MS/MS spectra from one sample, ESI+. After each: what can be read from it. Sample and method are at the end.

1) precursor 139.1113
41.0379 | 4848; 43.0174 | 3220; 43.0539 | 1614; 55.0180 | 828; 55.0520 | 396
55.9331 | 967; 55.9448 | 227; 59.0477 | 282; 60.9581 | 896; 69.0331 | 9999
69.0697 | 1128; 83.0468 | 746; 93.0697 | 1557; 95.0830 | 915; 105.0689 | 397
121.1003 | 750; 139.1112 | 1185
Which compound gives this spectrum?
Ion formula C9H15O+; adduct and structure open. Likely class: Organooxygen compounds. RT 1.8 min.
Peak formulas, by exact mass: 139.1112: C9H15O+ precursor; 121.1003: C9H13+ loss of H2O; 93.0697: C7H9+ loss of C2H6O; 69.0697: C5H9+ loss of C4H6O; 69.0331: C4H5O+ loss of C5H10; 55.0180: C3H3O+ loss of C6H12; 43.0539: C3H7+ loss of C6H8O; 43.0174: C2H3O+ loss of C7H12; 41.0379: C3H5+ loss of C6H10O

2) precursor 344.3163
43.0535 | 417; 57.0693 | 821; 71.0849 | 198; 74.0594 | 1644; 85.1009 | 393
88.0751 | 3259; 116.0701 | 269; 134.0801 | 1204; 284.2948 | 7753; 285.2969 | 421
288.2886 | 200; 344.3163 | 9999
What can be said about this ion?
Ion C20H42NO3+, likely [M+H]+ of C20H41NO3; structure open. RT 1.8 min.
Peak formulas, by exact mass: 344.3163: C20H42NO3+ precursor; 284.2948: C18H38NO+ loss of C2H4O2; 134.0801: C5H12NO3+; 88.0751: C4H10NO+; 85.1009: C6H13+; 74.0594: C3H8NO+; 57.0693: C4H9+; 43.0535: C3H7+

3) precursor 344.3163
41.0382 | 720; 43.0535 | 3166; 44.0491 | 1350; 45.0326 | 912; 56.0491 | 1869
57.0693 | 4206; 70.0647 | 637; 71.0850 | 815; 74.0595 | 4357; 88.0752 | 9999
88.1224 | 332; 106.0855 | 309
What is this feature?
Ion C20H42NO3+, likely [M+H]+ of C20H41NO3; structure open. RT 1.9 min.
Peak formulas, by exact mass: 88.0752: C4H10NO+; 74.0595: C3H8NO+; 71.0850: C5H11+; 70.0647: C4H8N+; 57.0693: C4H9+; 56.0491: C3H6N+; 45.0326: C2H5O+; 44.0491: C2H6N+; 43.0535: C3H7+; 41.0382: C3H5+

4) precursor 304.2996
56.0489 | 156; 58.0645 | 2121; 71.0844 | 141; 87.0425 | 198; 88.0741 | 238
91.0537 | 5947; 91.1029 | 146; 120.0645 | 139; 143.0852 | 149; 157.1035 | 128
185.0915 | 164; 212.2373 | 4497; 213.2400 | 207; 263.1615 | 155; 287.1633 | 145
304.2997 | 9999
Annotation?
[M]+ of C21H38N: Benzododecinium, CCCCCCCCCCCC[N+](C)(C)Cc1ccccc1, or an isomer much like it. Likely class: Benzene and substituted derivatives. RT 1.9 min.
Chance of each structure for C21H38N [M]+: Benzododecinium, CCCCCCCCCCCC[N+](C)(C)Cc1ccccc1, p=94%; not listed, p=6%
Peak formulas, by exact mass: 304.2997: C21H38N+ precursor; 212.2373: C14H30N+ loss of C7H8; 91.0537: C7H7+; 58.0645: C3H8N+

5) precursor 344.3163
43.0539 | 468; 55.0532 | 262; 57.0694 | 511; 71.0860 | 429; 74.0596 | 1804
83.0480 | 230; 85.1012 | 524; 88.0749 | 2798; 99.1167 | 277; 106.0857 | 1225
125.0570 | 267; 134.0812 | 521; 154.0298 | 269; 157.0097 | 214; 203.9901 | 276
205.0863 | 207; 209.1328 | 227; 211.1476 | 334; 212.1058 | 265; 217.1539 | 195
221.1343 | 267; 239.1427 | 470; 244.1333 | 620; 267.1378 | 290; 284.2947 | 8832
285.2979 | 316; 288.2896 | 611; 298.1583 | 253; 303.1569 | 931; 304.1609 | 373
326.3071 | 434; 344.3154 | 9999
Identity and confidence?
Ion C20H42NO3+, likely [M+H]+ of C20H41NO3; structure open. RT 1.9 min.
Peak formulas, by exact mass: 344.3154: C20H42NO3+ precursor; 288.2896: C17H38NO2+ loss of C3H4O; 284.2947: C18H38NO+ loss of C2H4O2; 134.0812: C5H12NO3+; 106.0857: C4H12NO2+; 88.0749: C4H10NO+; 85.1012: C6H13+; 74.0596: C3H8NO+; 71.0860: C5H11+; 57.0694: C4H9+; 43.0539: C3H7+

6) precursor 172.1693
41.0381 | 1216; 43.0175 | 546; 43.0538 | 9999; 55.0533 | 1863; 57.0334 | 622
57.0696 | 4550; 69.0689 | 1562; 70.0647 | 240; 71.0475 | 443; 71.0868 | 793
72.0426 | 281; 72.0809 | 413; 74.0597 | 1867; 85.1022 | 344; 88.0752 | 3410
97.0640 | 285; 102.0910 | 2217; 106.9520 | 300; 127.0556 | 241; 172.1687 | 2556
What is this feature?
Ion C10H22NO+, likely [M+H]+ of C10H21NO; structure open. RT 2.0 min.
Chance of each structure for C10H21NO [M+H]+: Decanamide, CCCCCCCCCC(N)=O, p=49%; not listed, p=51%
Peak formulas, by exact mass: 172.1687: C10H22NO+ precursor; 102.0910: C5H12NO+ loss of C5H10; 88.0752: C4H10NO+ loss of C6H12; 74.0597: C3H8NO+ loss of C7H14; 72.0809: C4H10N+; 69.0689: C5H9+; 57.0696: C4H9+; 57.0334: C3H5O+; 55.0533: C4H7+; 43.0538: C3H7+; 43.0175: C2H3O+; 41.0381: C3H5+

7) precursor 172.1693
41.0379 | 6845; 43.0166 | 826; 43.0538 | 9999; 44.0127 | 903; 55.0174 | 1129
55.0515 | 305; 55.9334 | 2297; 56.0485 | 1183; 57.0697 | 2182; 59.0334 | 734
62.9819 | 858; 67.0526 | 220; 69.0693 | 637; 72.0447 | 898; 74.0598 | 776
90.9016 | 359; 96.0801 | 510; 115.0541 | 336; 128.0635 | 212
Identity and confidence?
Ion C10H22NO+, likely [M+H]+ of C10H21NO; structure open. RT 2.0 min.
Chance of each structure for C10H21NO [M+H]+: N-octylacetamide, CCCCCCCCNC(C)=O, p=19%; N-(6-methylheptyl)acetamide, CC(=O)NCCCCCC(C)C, p=10%; not listed, p=71%
Peak formulas, by exact mass: 74.0598: C3H8NO+ loss of C7H14; 72.0447: C3H6NO+; 69.0693: C5H9+; 57.0697: C4H9+; 56.0485: C3H6N+; 55.0174: C3H3O+; 44.0127: CH2NO+; 43.0538: C3H7+; 43.0166: C2H3O+; 41.0379: C3H5+

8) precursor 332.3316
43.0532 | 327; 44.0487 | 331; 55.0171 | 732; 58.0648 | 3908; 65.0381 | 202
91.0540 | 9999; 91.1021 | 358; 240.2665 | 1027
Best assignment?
[M]+ of C23H42N: Benzyl-dimethyl-tetradecylammonium, CCCCCCCCCCCCCC[N+](C)(C)Cc1ccccc1, or an isomer much like it. Likely class: Benzene and substituted derivatives. RT 2.0 min.
Chance of each structure for C23H42N [M]+: Benzyl-dimethyl-tetradecylammonium, CCCCCCCCCCCCCC[N+](C)(C)Cc1ccccc1, p=94%; not listed, p=6%
Peak formulas, by exact mass: 240.2665: C16H34N+ loss of C7H8; 91.0540: C7H7+; 58.0648: C3H8N+

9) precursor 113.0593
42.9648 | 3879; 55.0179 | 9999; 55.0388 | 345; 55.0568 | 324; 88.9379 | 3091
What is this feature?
Ion formula C6H9O2+; adduct and structure open. RT 2.0 min.
Peak formulas, by exact mass: 55.0179: C3H3O+ loss of C3H6O

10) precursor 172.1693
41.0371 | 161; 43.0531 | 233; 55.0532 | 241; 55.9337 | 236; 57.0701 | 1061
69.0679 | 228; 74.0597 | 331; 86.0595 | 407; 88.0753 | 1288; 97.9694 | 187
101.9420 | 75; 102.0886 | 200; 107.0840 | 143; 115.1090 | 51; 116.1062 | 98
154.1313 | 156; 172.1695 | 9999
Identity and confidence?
Ion C10H22NO+, likely [M+H]+ of C10H21NO; structure open. RT 2.0 min.
Chance of each structure for C10H21NO [M+H]+: Decanamide, CCCCCCCCCC(N)=O, p=46%; not listed, p=54%
Peak formulas, by exact mass: 172.1695: C10H22NO+ precursor; 116.1062: C6H14NO+ loss of C4H8; 88.0753: C4H10NO+ loss of C6H12; 86.0595: C4H8NO+ loss of C6H14; 74.0597: C3H8NO+ loss of C7H14; 57.0701: C4H9+; 55.0532: C4H7+; 43.0531: C3H7+

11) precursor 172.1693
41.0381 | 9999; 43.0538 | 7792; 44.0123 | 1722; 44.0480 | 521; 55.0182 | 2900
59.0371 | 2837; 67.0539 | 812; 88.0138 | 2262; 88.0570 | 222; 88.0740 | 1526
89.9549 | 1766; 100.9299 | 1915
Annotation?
Ion C10H22NO+, likely [M+H]+ of C10H21NO; structure open. Likely class: Fatty Acyls. RT 2.0 min.
Chance of each structure for C10H21NO [M+H]+: Decanamide, CCCCCCCCCC(N)=O, p=42%; not listed, p=58%
Peak formulas, by exact mass: 67.0539: C5H7+; 55.0182: C3H3O+; 44.0123: CH2NO+; 43.0538: C3H7+; 41.0381: C3H5+

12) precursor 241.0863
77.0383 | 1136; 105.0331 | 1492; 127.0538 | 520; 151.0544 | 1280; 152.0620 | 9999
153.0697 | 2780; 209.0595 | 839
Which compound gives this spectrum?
Putatively Methyl 2-benzoylbenzoate (C15H12O3, [M+H]+): COC(=O)c1ccccc1C(=O)c1ccccc1. RT 2.2 min.
Peak formulas, by exact mass: 209.0595: C14H9O2+ loss of CH4O; 153.0697: C12H9+ loss of C3H4O3; 152.0620: C12H8+•; 151.0544: C12H7+ loss of C3H6O3; 127.0538: C10H7+; 105.0331: C7H5O+ benzoyl; 77.0383: C6H5+ phenyl

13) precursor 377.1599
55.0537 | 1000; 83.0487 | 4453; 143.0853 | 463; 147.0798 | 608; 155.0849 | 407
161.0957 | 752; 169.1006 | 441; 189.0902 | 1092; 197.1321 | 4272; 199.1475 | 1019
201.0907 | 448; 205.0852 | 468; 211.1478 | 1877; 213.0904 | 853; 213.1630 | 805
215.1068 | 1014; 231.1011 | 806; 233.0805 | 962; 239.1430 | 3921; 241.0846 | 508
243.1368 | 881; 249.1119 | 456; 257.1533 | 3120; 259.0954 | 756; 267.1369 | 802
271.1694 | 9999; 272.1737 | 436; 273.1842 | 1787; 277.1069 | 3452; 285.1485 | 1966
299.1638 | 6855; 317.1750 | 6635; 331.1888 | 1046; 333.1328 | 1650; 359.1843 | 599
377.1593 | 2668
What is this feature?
Ion C20H25O7+, likely [M+H]+ of C20H24O7; structure open. RT 2.3 min.
Peak formulas, by exact mass: 377.1593: C20H25O7+ precursor; 333.1328: C18H21O6+ loss of C2H4O; 299.1638: C19H23O3+ loss of CH2O4; 285.1485: C18H21O3+ loss of C2H4O4; 277.1069: C15H17O5+; 271.1694: C18H23O2+; 267.1369: C18H19O2+; 259.0954: C15H15O4+; 257.1533: C17H21O2+; 249.1119: C14H17O4+; 243.1368: C16H19O2+; 241.0846: C15H13O3+; 239.1430: C17H19O+; 233.0805: C13H13O4+; 231.1011: C14H15O3+; 215.1068: C14H15O2+; 213.1630: C16H21+; 213.0904: C14H13O2+; 211.1478: C16H19+; 205.0852: C12H13O3+; 201.0907: C13H13O2+; 199.1475: C15H19+; 197.1321: C15H17+; 189.0902: C12H13O2+; 169.1006: C13H13+; 161.0957: C11H13O+; 155.0849: C12H11+; 147.0798: C10H11O+; 143.0853: C11H11+; 83.0487: C5H7O+; 55.0537: C4H7+

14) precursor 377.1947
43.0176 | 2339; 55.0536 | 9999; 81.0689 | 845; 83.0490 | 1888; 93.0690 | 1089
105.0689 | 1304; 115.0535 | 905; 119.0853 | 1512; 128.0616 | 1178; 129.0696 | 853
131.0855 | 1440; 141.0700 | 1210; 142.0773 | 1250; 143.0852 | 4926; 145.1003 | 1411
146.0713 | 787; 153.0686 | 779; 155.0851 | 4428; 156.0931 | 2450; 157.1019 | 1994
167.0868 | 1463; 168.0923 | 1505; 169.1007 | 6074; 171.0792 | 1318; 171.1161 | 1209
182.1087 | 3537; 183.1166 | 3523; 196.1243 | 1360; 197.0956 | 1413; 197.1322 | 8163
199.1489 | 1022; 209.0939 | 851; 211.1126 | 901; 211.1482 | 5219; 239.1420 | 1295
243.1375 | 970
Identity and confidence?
Ion C21H29O6+, likely [M+H]+ of C21H28O6; structure open. RT 2.4 min.
Peak formulas, by exact mass: 243.1375: C16H19O2+; 239.1420: C17H19O+; 211.1482: C16H19+; 211.1126: C15H15O+; 199.1489: C15H19+; 197.1322: C15H17+; 197.0956: C14H13O+; 196.1243: C15H16+•; 183.1166: C14H15+; 182.1087: C14H14+•; 171.1161: C13H15+; 171.0792: C12H11O+; 169.1007: C13H13+; 168.0923: C13H12+•; 157.1019: C12H13+; 156.0931: C12H12+•; 155.0851: C12H11+; 153.0686: C12H9+; 145.1003: C11H13+; 143.0852: C11H11+; 142.0773: C11H10+•; 141.0700: C11H9+; 131.0855: C10H11+; 129.0696: C10H9+; 128.0616: C10H8+•; 119.0853: C9H11+; 115.0535: C9H7+; 105.0689: C8H9+; 93.0690: C7H9+; 83.0490: C5H7O+; 81.0689: C6H9+; 55.0536: C4H7+; 43.0176: C2H3O+

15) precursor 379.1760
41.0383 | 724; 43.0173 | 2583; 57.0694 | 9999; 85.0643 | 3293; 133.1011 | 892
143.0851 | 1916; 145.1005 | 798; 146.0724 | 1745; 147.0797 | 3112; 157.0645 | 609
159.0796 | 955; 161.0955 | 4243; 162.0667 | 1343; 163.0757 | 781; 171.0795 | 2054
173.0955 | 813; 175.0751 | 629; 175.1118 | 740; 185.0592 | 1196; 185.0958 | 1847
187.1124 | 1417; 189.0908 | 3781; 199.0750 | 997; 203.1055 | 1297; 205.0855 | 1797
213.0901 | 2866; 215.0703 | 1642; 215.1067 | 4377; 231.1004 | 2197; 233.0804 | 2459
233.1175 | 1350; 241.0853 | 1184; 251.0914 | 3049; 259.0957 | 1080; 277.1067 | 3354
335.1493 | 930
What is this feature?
Ion C20H27O7+, likely [M+H]+ of C20H26O7; structure open. RT 2.4 min.
Peak formulas, by exact mass: 335.1493: C18H23O6+ loss of C2H4O; 277.1067: C15H17O5+; 259.0957: C15H15O4+; 251.0914: C13H15O5+; 233.1175: C14H17O3+; 233.0804: C13H13O4+; 231.1004: C14H15O3+; 215.1067: C14H15O2+; 215.0703: C13H11O3+; 213.0901: C14H13O2+; 205.0855: C12H13O3+; 203.1055: C13H15O2+; 199.0750: C13H11O2+; 189.0908: C12H13O2+; 187.1124: C13H15O+; 185.0958: C13H13O+; 185.0592: C12H9O2+; 175.1118: C12H15O+; 175.0751: C11H11O2+; 173.0955: C12H13O+; 171.0795: C12H11O+; 163.0757: C10H11O2+; 162.0667: C10H10O2+•; 161.0955: C11H13O+; 159.0796: C11H11O+; 157.0645: C11H9O+; 147.0797: C10H11O+; 146.0724: C10H10O+•; 145.1005: C11H13+; 143.0851: C11H11+; 133.1011: C10H13+; 85.0643: C5H9O+; 57.0694: C4H9+; 43.0173: C2H3O+; 41.0383: C3H5+

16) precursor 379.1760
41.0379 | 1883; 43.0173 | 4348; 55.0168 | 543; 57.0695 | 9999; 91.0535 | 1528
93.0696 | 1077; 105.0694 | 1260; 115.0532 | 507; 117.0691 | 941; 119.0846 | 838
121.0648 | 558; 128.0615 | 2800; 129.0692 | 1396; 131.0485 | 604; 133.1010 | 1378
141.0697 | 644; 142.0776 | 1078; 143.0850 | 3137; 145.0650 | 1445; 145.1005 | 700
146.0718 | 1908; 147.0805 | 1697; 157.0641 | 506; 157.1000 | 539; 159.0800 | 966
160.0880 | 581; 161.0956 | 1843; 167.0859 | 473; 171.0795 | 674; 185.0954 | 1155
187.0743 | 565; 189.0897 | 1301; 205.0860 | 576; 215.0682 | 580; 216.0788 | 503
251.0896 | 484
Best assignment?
Ion C20H27O7+, likely [M+H]+ of C20H26O7; structure open. RT 2.4 min.
Peak formulas, by exact mass: 251.0896: C13H15O5+; 215.0682: C13H11O3+; 205.0860: C12H13O3+; 189.0897: C12H13O2+; 187.0743: C12H11O2+; 185.0954: C13H13O+; 171.0795: C12H11O+; 167.0859: C13H11+; 161.0956: C11H13O+; 159.0800: C11H11O+; 157.1000: C12H13+; 157.0641: C11H9O+; 147.0805: C10H11O+; 146.0718: C10H10O+•; 145.1005: C11H13+; 145.0650: C10H9O+; 143.0850: C11H11+; 142.0776: C11H10+•; 141.0697: C11H9+; 133.1010: C10H13+; 131.0485: C9H7O+; 129.0692: C10H9+; 128.0615: C10H8+•; 121.0648: C8H9O+; 119.0846: C9H11+; 117.0691: C9H9+; 115.0532: C9H7+; 105.0694: C8H9+; 93.0696: C7H9+; 91.0535: C7H7+; 57.0695: C4H9+; 55.0168: C3H3O+; 43.0173: C2H3O+; 41.0379: C3H5+

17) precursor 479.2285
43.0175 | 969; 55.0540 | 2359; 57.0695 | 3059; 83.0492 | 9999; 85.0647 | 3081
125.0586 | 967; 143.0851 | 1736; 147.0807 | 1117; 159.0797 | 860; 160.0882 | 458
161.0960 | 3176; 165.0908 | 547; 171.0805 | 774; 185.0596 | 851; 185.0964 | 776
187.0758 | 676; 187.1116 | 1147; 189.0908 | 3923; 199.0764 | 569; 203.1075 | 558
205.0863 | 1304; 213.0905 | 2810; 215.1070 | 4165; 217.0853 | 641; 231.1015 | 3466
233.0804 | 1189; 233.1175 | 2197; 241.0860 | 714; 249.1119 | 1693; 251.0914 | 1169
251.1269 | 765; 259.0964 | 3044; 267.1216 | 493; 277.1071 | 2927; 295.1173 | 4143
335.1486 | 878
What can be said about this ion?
Ion C25H35O9+, likely [M+H]+ of C25H34O9; structure open. RT 2.4 min.
Peak formulas, by exact mass: 335.1486: C18H23O6+; 295.1173: C15H19O6+; 277.1071: C15H17O5+; 267.1216: C14H19O5+; 259.0964: C15H15O4+; 251.1269: C14H19O4+; 251.0914: C13H15O5+; 249.1119: C14H17O4+; 241.0860: C15H13O3+; 233.1175: C14H17O3+; 233.0804: C13H13O4+; 231.1015: C14H15O3+; 217.0853: C13H13O3+; 215.1070: C14H15O2+; 213.0905: C14H13O2+; 205.0863: C12H13O3+; 203.1075: C13H15O2+; 189.0908: C12H13O2+; 187.1116: C13H15O+; 187.0758: C12H11O2+; 185.0964: C13H13O+; 185.0596: C12H9O2+; 171.0805: C12H11O+; 165.0908: C10H13O2+; 161.0960: C11H13O+; 159.0797: C11H11O+; 147.0807: C10H11O+; 143.0851: C11H11+; 125.0586: C7H9O2+; 85.0647: C5H9O+; 83.0492: C5H7O+; 57.0695: C4H9+; 55.0540: C4H7+; 43.0175: C2H3O+

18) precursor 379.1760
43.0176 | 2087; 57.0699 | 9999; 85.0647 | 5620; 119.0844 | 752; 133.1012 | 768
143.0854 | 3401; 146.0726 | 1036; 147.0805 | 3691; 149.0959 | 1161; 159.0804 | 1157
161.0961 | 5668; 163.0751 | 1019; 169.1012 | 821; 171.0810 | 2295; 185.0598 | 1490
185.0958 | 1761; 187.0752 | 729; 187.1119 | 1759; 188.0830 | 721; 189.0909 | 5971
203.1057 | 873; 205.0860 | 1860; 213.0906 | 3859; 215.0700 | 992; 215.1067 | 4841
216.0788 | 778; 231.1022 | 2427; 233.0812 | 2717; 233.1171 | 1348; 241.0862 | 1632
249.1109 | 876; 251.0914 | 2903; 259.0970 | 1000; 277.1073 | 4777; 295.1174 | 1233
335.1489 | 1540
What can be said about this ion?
Ion C20H27O7+, likely [M+H]+ of C20H26O7; structure open. RT 2.5 min.
Peak formulas, by exact mass: 335.1489: C18H23O6+ loss of C2H4O; 295.1174: C15H19O6+ loss of C5H8O; 277.1073: C15H17O5+; 259.0970: C15H15O4+; 251.0914: C13H15O5+; 249.1109: C14H17O4+; 233.1171: C14H17O3+; 233.0812: C13H13O4+; 231.1022: C14H15O3+; 215.1067: C14H15O2+; 215.0700: C13H11O3+; 213.0906: C14H13O2+; 205.0860: C12H13O3+; 203.1057: C13H15O2+; 189.0909: C12H13O2+; 187.1119: C13H15O+; 187.0752: C12H11O2+; 185.0958: C13H13O+; 185.0598: C12H9O2+; 171.0810: C12H11O+; 169.1012: C13H13+; 163.0751: C10H11O2+; 161.0961: C11H13O+; 159.0804: C11H11O+; 149.0959: C10H13O+; 147.0805: C10H11O+; 146.0726: C10H10O+•; 143.0854: C11H11+; 133.1012: C10H13+; 119.0844: C9H11+; 85.0647: C5H9O+; 57.0699: C4H9+; 43.0176: C2H3O+

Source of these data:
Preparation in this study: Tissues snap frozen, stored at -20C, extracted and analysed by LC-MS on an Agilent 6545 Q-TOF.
Run type: standard
Material: thapsigargicin
Study: Thapsia Chemical Defense
Tags: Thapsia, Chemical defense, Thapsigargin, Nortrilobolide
